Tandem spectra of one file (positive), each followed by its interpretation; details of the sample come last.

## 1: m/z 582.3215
+++ [40-100%]: [582.322 [C37H44NO5+ precursor]	564.311 [C37H42NO4+ (loss of H2O)]	513.251 [C32H35NO5+•]]
++ [10-40%]: [510.265 [C33H36NO4+ (loss of C4H8O)]	248.144 [C18H18N+]	565.314	524.280 [C34H38NO4+ (loss of C3H6O)]]
+ [0-10%]: [514.255	119.086 [C9H11+]	258.128 [C19H16N+]	220.112 [C16H14N+]	262.123 [C18H16NO+]	260.144 [C19H18N+]	276.139 [C19H18NO+]	511.271	232.112 [C17H14N+]	253.156	274.123 [C19H16NO+]]
Identity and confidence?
Best ion formula, uncertain: C37H44NO5+. Estimated probability 0.88. RT = 6.1 min

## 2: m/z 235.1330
+++ [40-100%]: [235.133 [C14H19O3+ precursor]]
++ [10-40%]: [175.112 [C12H15O+ (loss of C2H4O2)]	159.117 [C12H15+ (loss of C2H4O3)]	157.101 [C12H13+ (loss of C2H6O3)]	189.128 [C13H17O+ (loss of CH2O2)]	185.096 [C13H13O+ (loss of CH6O2)]	203.107 [C13H15O2+ (loss of CH4O)]]
+ [0-10%]: [176.071	147.117 [C11H15+ (loss of C3H4O3)]	193.122 [C12H17O2+ (loss of C2H2O)]	119.086 [C9H11+ (loss of C5H8O3)]	191.143 [C13H19O+ (loss of CO2)]	176.119 [C12H16O+•]	139.039 [C7H7O3+ (loss of C7H12)]	161.096 [C11H13O+ (loss of C3H6O2)]	105.070 [C8H9+ (loss of C6H10O3)]	144.093 [C11H12+•]	142.078 [C11H10+•]]
What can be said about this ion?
Composition C14H19O3+; not identified further. Class: Pyrans. Estimated probability 1.00. RT = 5.8 min

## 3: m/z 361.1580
+++ [40-100%]: [245.092 [C13H13N2O3+ (loss of C6H12S)]	293.095 [C14H17N2O3S+ from *Oc1ccc(C=C2C(=O)N(C)C(SC)C(=O)N2C)cc1]	217.097 [C12H13N2O2+ (loss of C7H12OS)]]
++ [10-40%]: [153.037 [C8H9OS+]	69.070 [C5H9+ from *CC=C(C)C]	218.105 [C12H14N2O2+•]	246.099	107.049 [C7H7O+]	188.071 [C11H10NO2+ (loss of C8H15NOS)]	187.054]
+ [0-10%]: [159.059 [C6H11N2OS+]	141.066 [C6H9N2O2+]	265.101 [C13H17N2O2S+ (loss of C6H8O)]	160.076 [C10H10NO+]	294.099	148.076 [C9H10NO+]	361.157 [C19H25N2O3S+ precursor]	176.071 [C10H10NO2+ (loss of C9H15NOS)]]
What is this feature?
C19H24N2O3S, seen as [M+H]+. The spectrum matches Fusaperazine E, CSC1C(=O)N(C)C(=Cc2ccc(OCC=C(C)C)cc2)C(=O)N1C (MSI level 2). RT = 6.1 min

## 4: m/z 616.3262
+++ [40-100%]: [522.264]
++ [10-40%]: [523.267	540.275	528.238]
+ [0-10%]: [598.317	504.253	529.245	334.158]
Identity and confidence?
No confident match or formula. RT = 5.9 min

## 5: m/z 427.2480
+++ [40-100%]: [243.174 [C17H23O+ (loss of C9H12O4)]	169.050 [C8H9O4+]]
++ [10-40%]: [225.164 [C17H21+]	151.039 [C8H7O3+]	183.065 [C9H11O4+]	215.179 [C16H23+]	427.247 [C26H35O5+ precursor]	395.222 [C25H31O4+ (loss of CH4O)]	185.133 [C14H17+]	175.148 [C13H19+]	85.065 [C5H9O+]	377.211 [C25H29O3+ (loss of CH6O2)]	367.226 [C24H31O3+ (loss of C2H4O2)]	244.178	119.086 [C9H11+]	95.086 [C7H11+]	199.148 [C15H19+]	159.117 [C12H15+]]
What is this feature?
Composition C26H35O5+; not identified further. Estimated probability 0.99. RT = 6.0 min

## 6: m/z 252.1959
+++ [40-100%]: [252.196 [C15H26NO2+ precursor]	126.091 [C7H12NO+ (loss of C8H14O)]	70.065 [C4H8N+ (loss of C11H18O2)]	96.044 [C5H6NO+ (loss of C10H20O)]]
++ [10-40%]: [127.112 [C8H15O+ (loss of C7H11NO)]	57.070 [C4H9+ (loss of C11H17NO2)]]
+ [0-10%]: [211.096	234.185 [C15H24NO+ (loss of H2O)]	109.101 [C8H13+ (loss of C7H13NO2)]	159.029	95.086 [C7H11+ (loss of C8H15NO2)]]
What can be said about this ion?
Composition C15H26NO2+; not identified further. Estimated probability 1.00. RT = 6.2 min

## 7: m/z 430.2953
+++ [40-100%]: [214.107 [C10H16NO4+]	412.285 [C26H38NO3+ (loss of H2O)]]
++ [10-40%]: [170.118 [C9H16NO2+ from *c1c(O)c(C(C)CC)n(C)c1O]	182.118 [C10H16NO2+]	394.274 [C26H36NO2+ (loss of 2 H2O)]	413.288	358.238 [C22H32NO3+ from *C1C=CC2CC(C)CC(C)C2C1C(=O)c1c(O)c(C(C)CC)n(C)c1O]	340.227 [C22H30NO2+ (loss of C4H10O2)]	161.132 [C12H17+]	430.296 [C26H40NO4+ precursor]]
+ [0-10%]: [316.227 [C20H30NO2+ (loss of C6H10O2)]	196.097 [C10H14NO3+ from *C(=O)c1c(O)c(C(C)CC)n(C)c1O]	119.086 [C9H11+]	196.133 [C11H18NO2+]	215.111	163.148 [C12H19+]	225.164 [C17H21+]	388.285 [C24H38NO3+ (loss of C2H2O)]]
Annotation?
[M+H]+ of C26H39NO4; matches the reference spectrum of CCC(C)c1c(O)c(C(=O)C2C3C(C)CC(C)CC3C=CC2C2(C)OC2C)c(O)n1C. Isomers are not excluded. RT = 6.1 min

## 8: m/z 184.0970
+++ [40-100%]: [184.097 [C9H14NO3+ precursor]]
++ [10-40%]: [139.075 [C8H11O2+ (loss of CH3NO)]	125.060 [C7H9O2+ (loss of C2H5NO)]	167.070 [C9H11O3+ (loss of NH3)]	166.086 [C9H12NO2+ (loss of H2O)]]
+ [0-10%]: [157.086 [C8H13O3+ (loss of HCN)]	142.050 [C6H8NO3+ (loss of C3H6)]	97.065 [C6H9O+ (loss of C3H5NO2)]	142.086 [C7H12NO2+ (loss of C2H2O)]	121.065 [C8H9O+ (loss of CH5NO2)]	72.081 [C4H10N+ (loss of C5H4O3)]	111.080 [C7H11O+ (loss of C2H3NO2)]	124.076 [C7H10NO+ (loss of C2H4O2)]	83.049 [C5H7O+ (loss of C4H7NO2)]	81.070 [C6H9+ (loss of C3H5NO3)]	93.070 [C7H9+ (loss of C2H5NO3)]	140.079	121.101]
What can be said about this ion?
Ion C9H14NO3+, likely [M+H]+ of C9H13NO3; structure open. Estimated probability 0.92. RT = 6.2 min.
Chance of each structure for C9H13NO3 [M+H]+: 3-Aipta, CC(=O)C1=C(O)C(C(C)C)NC1=O 15% | other 85%

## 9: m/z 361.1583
+++ [40-100%]: [245.092 [C13H13N2O3+ (loss of C6H12S)]	293.096 [C14H17N2O3S+ from *Oc1ccc(C=C2C(=O)N(C)C(SC)C(=O)N2C)cc1]	217.097 [C12H13N2O2+ (loss of C7H12OS)]	69.070 [C5H9+ from *CC=C(C)C]	218.105 [C12H14N2O2+•]]
++ [10-40%]: [153.037 [C8H9OS+]	246.099	188.071 [C11H10NO2+ (loss of C8H15NOS)]	187.054	159.059 [C6H11N2OS+]	107.049 [C7H7O+]	160.076 [C10H10NO+]]
+ [0-10%]: [141.066 [C6H9N2O2+]	294.099	361.158 [C19H25N2O3S+ precursor]	265.100 [C13H17N2O2S+ (loss of C6H8O)]	234.058 [C12H12NO2S+ (loss of C7H13NO)]	176.071 [C10H10NO2+ (loss of C9H15NOS)]]
What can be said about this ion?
Neutral formula C19H24N2O3S ([M+H]+); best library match Fusaperazine E, SMILES CSC1C(=O)N(C)C(=Cc2ccc(OCC=C(C)C)cc2)C(=O)N1C. Stereochemistry is not determined. Belongs to Organic acids and derivatives > Carboxylic acids and derivatives. RT = 6.0 min

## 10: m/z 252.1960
+++ [40-100%]: [252.196 [C15H26NO2+ precursor]	96.044 [C5H6NO+ (loss of C10H20O)]	70.065 [C4H8N+ (loss of C11H18O2)]]
++ [10-40%]: [126.091 [C7H12NO+ (loss of C8H14O)]	127.112 [C8H15O+ (loss of C7H11NO)]	57.070 [C4H9+ (loss of C11H17NO2)]]
+ [0-10%]: [109.101 [C8H13+ (loss of C7H13NO2)]]
Which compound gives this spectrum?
Composition C15H26NO2+; not identified further. Estimated probability 1.00. RT = 6.0 min

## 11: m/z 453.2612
+++ [40-100%]: [232.071 [C11H13NaO4+•]	453.261 [C26H38NaO5+ precursor]	233.078 [C11H14NaO4+]]
+ [0-10%]: [231.063 [C11H12NaO4+]]
Identity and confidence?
Ion C26H38NaO5+, likely [M+Na]+ of C26H38O5; structure open. Class: Prenol lipids. Estimated probability 0.96. RT = 5.8 min.
Chance of each structure for C26H38O5 [M+Na]+: COC(=O)C1=C(C)C(C)(CC=C(C)CCC=C(C)CCC2OC2(C)C)C(=O)C(C)=C1O 21% | C=C1CCC(O)C(C)(C)C1CCC(C)=CCC1(C)C(=O)C(C)=C(O)C(C(=O)OC)=C1C 5% | COc1cc(C=CCO)cc(OC)c1OCC=C(C)CCC=C(C)CCC1OC1(C)C (in silico) 3% | other 71%

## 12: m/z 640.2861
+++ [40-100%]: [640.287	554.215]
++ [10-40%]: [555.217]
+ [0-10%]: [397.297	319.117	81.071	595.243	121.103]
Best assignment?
Unknown. RT = 6.0 min

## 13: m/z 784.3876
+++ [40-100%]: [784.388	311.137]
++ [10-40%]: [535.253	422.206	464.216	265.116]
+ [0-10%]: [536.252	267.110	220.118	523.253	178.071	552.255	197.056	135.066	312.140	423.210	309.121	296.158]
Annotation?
Not annotated. RT = 6.2 min

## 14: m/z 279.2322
+++ [40-100%]: [279.232 [C18H31O2+ precursor]	81.070 [C6H9+ (loss of C12H22O2)]	95.086 [C7H11+ (loss of C11H20O2)]	67.054 [C5H7+]]
++ [10-40%]: [109.101 [C8H13+ (loss of C10H18O2)]	123.117 [C9H15+ (loss of C9H16O2)]	121.101 [C9H13+ (loss of C9H18O2)]	137.133 [C10H17+ (loss of C8H14O2)]	261.221 [C18H29O+ (loss of H2O)]	69.070 [C5H9+]	93.070 [C7H9+ (loss of C11H22O2)]	107.086 [C8H11+ (loss of C10H20O2)]	135.117 [C10H15+ (loss of C8H16O2)]	99.080 [C6H11O+ (loss of C12H20O)]	161.071	147.117 [C11H15+ (loss of C7H16O2)]	83.086 [C6H11+ (loss of C12H20O2)]	71.086 [C5H11+]]
Identity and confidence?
Composition C18H31O2+; not identified further. Class: Fatty Acyls. Estimated probability 1.00. RT = 5.8 min

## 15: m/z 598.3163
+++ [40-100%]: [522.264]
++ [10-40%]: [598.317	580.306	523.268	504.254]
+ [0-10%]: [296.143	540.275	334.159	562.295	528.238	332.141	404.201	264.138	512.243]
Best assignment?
No confident match or formula. RT = 5.8 min

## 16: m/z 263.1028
+++ [40-100%]: [157.061 [C6H9N2O3+ (loss of C7H6O)]]
++ [10-40%]: [176.071 [C10H10NO2+ (loss of C3H5NO2)]	107.049 [C7H7O+ (loss of C6H8N2O3)]	263.104 [C13H15N2O4+ precursor]]
+ [0-10%]: [204.066 [C11H10NO3+ (loss of C2H5NO)]	124.039 [C6H6NO2+ (loss of C7H9NO2)]]
Annotation?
Ion C13H15N2O4+, likely [M+H]+ of C13H14N2O4; structure open. Estimated probability 0.90. RT = 5.9 min.
Chance of each structure for C13H14N2O4 [M+H]+: CN1C(=O)C(=O)N(C)C(Cc2ccc(O)cc2)C1=O (in silico) 21% | other 79%

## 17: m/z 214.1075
+++ [40-100%]: [172.097 [C8H14NO3+ (loss of C2H2O)]]
++ [10-40%]: [214.108 [C10H16NO4+ precursor]	57.070 [C4H9+ (loss of C6H7NO4)]]
+ [0-10%]: [85.065 [C5H9O+ (loss of C5H7NO3)]	86.096 [C5H12N+ (loss of C5H4O4)]	173.100]
Identity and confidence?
Composition C10H16NO4+; not identified further. Estimated probability 1.00. RT = 6.1 min

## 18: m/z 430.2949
+++ [40-100%]: [214.107 [C10H16NO4+]	412.285 [C26H38NO3+ (loss of H2O)]]
++ [10-40%]: [170.118 [C9H16NO2+ from *c1c(O)c(C(C)CC)n(C)c1O]	182.118 [C10H16NO2+]	394.274 [C26H36NO2+ (loss of 2 H2O)]	413.288	430.297 [C26H40NO4+ precursor]	358.238 [C22H32NO3+ from *C1C=CC2CC(C)CC(C)C2C1C(=O)c1c(O)c(C(C)CC)n(C)c1O]	161.133 [C12H17+]	340.227 [C22H30NO2+ (loss of C4H10O2)]	271.206]
+ [0-10%]: [196.097 [C10H14NO3+ from *C(=O)c1c(O)c(C(C)CC)n(C)c1O]	316.227 [C20H30NO2+ (loss of C6H10O2)]	215.111	196.134 [C11H18NO2+]	119.086 [C9H11+]	163.148 [C12H19+]	213.164 [C16H21+]]
Which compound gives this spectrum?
C26H39NO4, [M+H]+, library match (level 2). SMILES CCC(C)c1c(O)c(C(=O)C2C3C(C)CC(C)CC3C=CC2C2(C)OC2C)c(O)n1C. RT = 6.3 min

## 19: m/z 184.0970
+++ [40-100%]: [184.097 [C9H14NO3+ precursor]]
++ [10-40%]: [139.075 [C8H11O2+ (loss of CH3NO)]	125.060 [C7H9O2+ (loss of C2H5NO)]	167.070 [C9H11O3+ (loss of NH3)]	166.086 [C9H12NO2+ (loss of H2O)]]
+ [0-10%]: [157.086 [C8H13O3+ (loss of HCN)]	142.050 [C6H8NO3+ (loss of C3H6)]	97.065 [C6H9O+ (loss of C3H5NO2)]	142.086 [C7H12NO2+ (loss of C2H2O)]	121.065 [C8H9O+ (loss of CH5NO2)]	72.081 [C4H10N+ (loss of C5H4O3)]	111.080 [C7H11O+ (loss of C2H3NO2)]	124.076 [C7H10NO+ (loss of C2H4O2)]	93.070 [C7H9+ (loss of C2H5NO3)]	123.044 [C7H7O2+ (loss of C2H7NO)]	81.070 [C6H9+ (loss of C3H5NO3)]	140.079	165.091]
What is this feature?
Ion C9H14NO3+, likely [M+H]+ of C9H13NO3; structure open. Estimated probability 0.92. RT = 5.8 min.
Chance of each structure for C9H13NO3 [M+H]+: 3-Aipta, CC(=O)C1=C(O)C(C(C)C)NC1=O 15% | other 85%

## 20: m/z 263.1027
+++ [40-100%]: [157.061 [C6H9N2O3+ (loss of C7H6O)]]
++ [10-40%]: [176.071 [C10H10NO2+ (loss of C3H5NO2)]	107.049 [C7H7O+ (loss of C6H8N2O3)]	263.103 [C13H15N2O4+ precursor]]
+ [0-10%]: [204.066 [C11H10NO3+ (loss of C2H5NO)]]
Identity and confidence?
Ion C13H15N2O4+, likely [M+H]+ of C13H14N2O4; structure open. Estimated probability 0.92. RT = 5.7 min.
Chance of each structure for C13H14N2O4 [M+H]+: CN1C(=O)C(=O)N(C)C(Cc2ccc(O)cc2)C1=O (in silico) 21% | other 79%

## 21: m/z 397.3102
+++ [40-100%]: [253.195 [C19H25+ (loss of C8H16O2)]	397.310 [C27H41O2+ precursor]]
++ [10-40%]: [69.070 [C5H9+]	147.117 [C11H15+]	215.180 [C16H23+ (loss of C11H18O2)]	283.242 [C21H31+ (loss of C6H10O2)]	161.132 [C12H17+]	254.199	109.101 [C8H13+]	159.117 [C12H15+]	157.101 [C12H13+]	379.299 [C27H39O+ (loss of H2O)]	81.070 [C6H9+]]
+ [0-10%]: [121.101 [C9H13+]	133.101 [C10H13+]	171.117 [C13H15+]	145.101 [C11H13+]	135.117 [C10H15+]]
Which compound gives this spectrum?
Composition C27H41O2+; not identified further. Estimated probability 1.00. RT = 6.1 min

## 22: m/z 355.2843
+++ [40-100%]: [95.086 [C7H11+]	263.237 [C18H31O+ (loss of C3H8O3)]	81.070 [C6H9+]	245.226 [C18H29+ (loss of C3H10O4)]	109.101 [C8H13+]	337.274 [C21H37O3+ (loss of H2O)]	67.054 [C5H7+]	123.117 [C9H15+]]
++ [10-40%]: [121.101 [C9H13+]	83.086 [C6H11+]	69.070 [C5H9+]	97.101 [C7H13+]	161.133 [C12H17+ (loss of C9H22O4)]	133.101 [C10H13+]	135.117 [C10H15+]	107.086 [C8H11+]	149.133 [C11H17+]	163.148 [C12H19+ (loss of C9H20O4)]]
What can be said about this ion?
Composition C21H39O4+; not identified further. Estimated probability 1.00. RT = 6.0 min

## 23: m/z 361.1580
+++ [40-100%]: [245.092 [C13H13N2O3+ (loss of C6H12S)]	217.097 [C12H13N2O2+ (loss of C7H12OS)]	293.096 [C14H17N2O3S+ from *Oc1ccc(C=C2C(=O)N(C)C(SC)C(=O)N2C)cc1]]
++ [10-40%]: [153.037 [C8H9OS+]	69.070 [C5H9+ from *CC=C(C)C]	218.105 [C12H14N2O2+•]	246.098	107.049 [C7H7O+]	188.071 [C11H10NO2+ (loss of C8H15NOS)]	187.054]
+ [0-10%]: [159.059 [C6H11N2OS+]	141.066 [C6H9N2O2+]	160.076 [C10H10NO+]	265.101 [C13H17N2O2S+ (loss of C6H8O)]	294.099	148.076 [C9H10NO+]]
Annotation?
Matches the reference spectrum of Fusaperazine E. Formula C19H24N2O3S, ion [M+H]+, structure CSC1C(=O)N(C)C(=Cc2ccc(OCC=C(C)C)cc2)C(=O)N1C. No standard was run, so an isomer is possible. (Organic acids and derivatives / Carboxylic acids and derivatives). RT = 5.8 min

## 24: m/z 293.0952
+++ [40-100%]: [245.092 [C13H13N2O3+ (loss of CH4S)]	217.097 [C12H13N2O2+ (loss of C2H4OS)]	218.105 [C12H14N2O2+•]	293.095 [C14H17N2O3S+ precursor]	153.037 [C8H9OS+ (loss of C6H8N2O2)]]
++ [10-40%]: [246.099 [C13H14N2O3+•]	188.071 [C11H10NO2+ (loss of C3H7NOS)]	187.053 [C7H11N2O2S+ (loss of C7H6O)]	257.081	159.058 [C6H11N2OS+ (loss of C8H6O2)]	160.076 [C10H10NO+ (loss of C4H7NO2S)]	165.037 [C9H9OS+ (loss of C5H8N2O2)]	141.066 [C6H9N2O2+ (loss of C8H8OS)]]
+ [0-10%]: [265.101 [C13H17N2O2S+ (loss of CO)]	107.049 [C7H7O+ (loss of C7H10N2O2S)]	148.076 [C9H10NO+ (loss of C5H7NO2S)]	234.058 [C12H12NO2S+ (loss of C2H5NO)]	176.071 [C10H10NO2+ (loss of C4H7NOS)]]
What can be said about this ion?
Ion C14H17N2O3S+, likely [M+H]+ of C14H16N2O3S; structure open. Class: Carboxylic acids and derivatives. Estimated probability 1.00. RT = 5.8 min.
Chance of each structure for C14H16N2O3S [M+H]+: CSC1C(=O)N(C)C(=Cc2ccc(O)cc2)C(=O)N1C (in silico) 15% | other 85%

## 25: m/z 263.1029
+++ [40-100%]: [157.061 [C6H9N2O3+ (loss of C7H6O)]]
++ [10-40%]: [176.071 [C10H10NO2+ (loss of C3H5NO2)]	107.049 [C7H7O+ (loss of C6H8N2O3)]	263.104 [C13H15N2O4+ precursor]]
+ [0-10%]: [204.066 [C11H10NO3+ (loss of C2H5NO)]	95.086 [C7H11+ (loss of C6H4N2O4)]]
Identity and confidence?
Ion C13H15N2O4+, likely [M+H]+ of C13H14N2O4; structure open. Estimated probability 0.91. RT = 6.1 min.
Chance of each structure for C13H14N2O4 [M+H]+: CN1C(=O)C(=O)N(C)C(Cc2ccc(O)cc2)C1=O (in silico) 21% | other 79%

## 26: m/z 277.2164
+++ [40-100%]: [277.216 [C18H29O2+ precursor]]
++ [10-40%]: [93.070 [C7H9+ (loss of C11H20O2)]	81.070 [C6H9+ (loss of C12H20O2)]	135.117 [C10H15+ (loss of C8H14O2)]	121.101 [C9H13+ (loss of C9H16O2)]	107.086 [C8H11+ (loss of C10H18O2)]	95.086 [C7H11+ (loss of C11H18O2)]	67.054 [C5H7+]	140.034	149.132 [C11H17+ (loss of C7H12O2)]	109.101 [C8H13+ (loss of C10H16O2)]	259.206 [C18H27O+ (loss of H2O)]	217.195 [C16H25+ (loss of C2H4O2)]	123.117 [C9H15+ (loss of C9H14O2)]	133.101 [C10H13+ (loss of C8H16O2)]	147.117 [C11H15+ (loss of C7H14O2)]	79.054 [C6H7+ (loss of C12H22O2)]	163.148 [C12H19+ (loss of C6H10O2)]]
What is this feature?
Composition C18H29O2+; not identified further. Possibly formed in the source. Estimated probability 1.00. RT = 6.1 min

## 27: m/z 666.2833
+++ [40-100%]: [550.199 [C29H29FN3O7+ (loss of C6H12O2)]	620.276 [C34H39FN3O7+ (loss of CH2O2)]	310.063 [C16H9FN3O3+]]
++ [10-40%]: [590.230 [C32H33FN3O7+ (loss of C3H8O2)]	648.272 [C35H39FN3O8+ (loss of H2O)]	352.073 [C18H11FN3O4+]	551.204	378.126	338.094 [C18H13FN3O3+]	380.104 [C20H15FN3O4+]	621.279	602.267 [C34H37FN3O6+ (loss of CH2O2 + H2O)]	630.261 [C35H37FN3O7+ (loss of 2 H2O)]	420.137	282.068 [C15H9FN3O2+]	324.079 [C17H11FN3O3+]]
+ [0-10%]: [340.073 [C17H11FN3O4+]	649.274]
What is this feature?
Level 4: C35H40FN3O9 | [M+H]+. RT = 5.9 min

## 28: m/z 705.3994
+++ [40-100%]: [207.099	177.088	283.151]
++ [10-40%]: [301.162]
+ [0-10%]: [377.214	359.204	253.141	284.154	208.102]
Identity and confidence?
Unassigned. RT = 5.8 min

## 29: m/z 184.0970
+++ [40-100%]: [184.097 [C9H14NO3+ precursor]]
++ [10-40%]: [139.075 [C8H11O2+ (loss of CH3NO)]	125.060 [C7H9O2+ (loss of C2H5NO)]	167.070 [C9H11O3+ (loss of NH3)]	166.086 [C9H12NO2+ (loss of H2O)]]
+ [0-10%]: [157.086 [C8H13O3+ (loss of HCN)]	142.086 [C7H12NO2+ (loss of C2H2O)]	142.050 [C6H8NO3+ (loss of C3H6)]	97.065 [C6H9O+ (loss of C3H5NO2)]	121.065 [C8H9O+ (loss of CH5NO2)]	72.081 [C4H10N+ (loss of C5H4O3)]	124.076 [C7H10NO+ (loss of C2H4O2)]	111.080 [C7H11O+ (loss of C2H3NO2)]	83.049 [C5H7O+ (loss of C4H7NO2)]	123.044 [C7H7O2+ (loss of C2H7NO)]	140.079	93.070 [C7H9+ (loss of C2H5NO3)]	81.070 [C6H9+ (loss of C3H5NO3)]]
What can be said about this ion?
Ion C9H14NO3+, likely [M+H]+ of C9H13NO3; structure open. Estimated probability 0.92. RT = 6.0 min.
Chance of each structure for C9H13NO3 [M+H]+: 3-Aipta, CC(=O)C1=C(O)C(C(C)C)NC1=O 15% | other 85%

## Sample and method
Source given for the study: Alternaria
Mass spectrometer: Q Exactive
Method: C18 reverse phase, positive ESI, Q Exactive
Time: 3 weeks
Extract: ethyl acetate
Material: fungal culture extract
Title: Chemical and Genetic Fungal Diversity
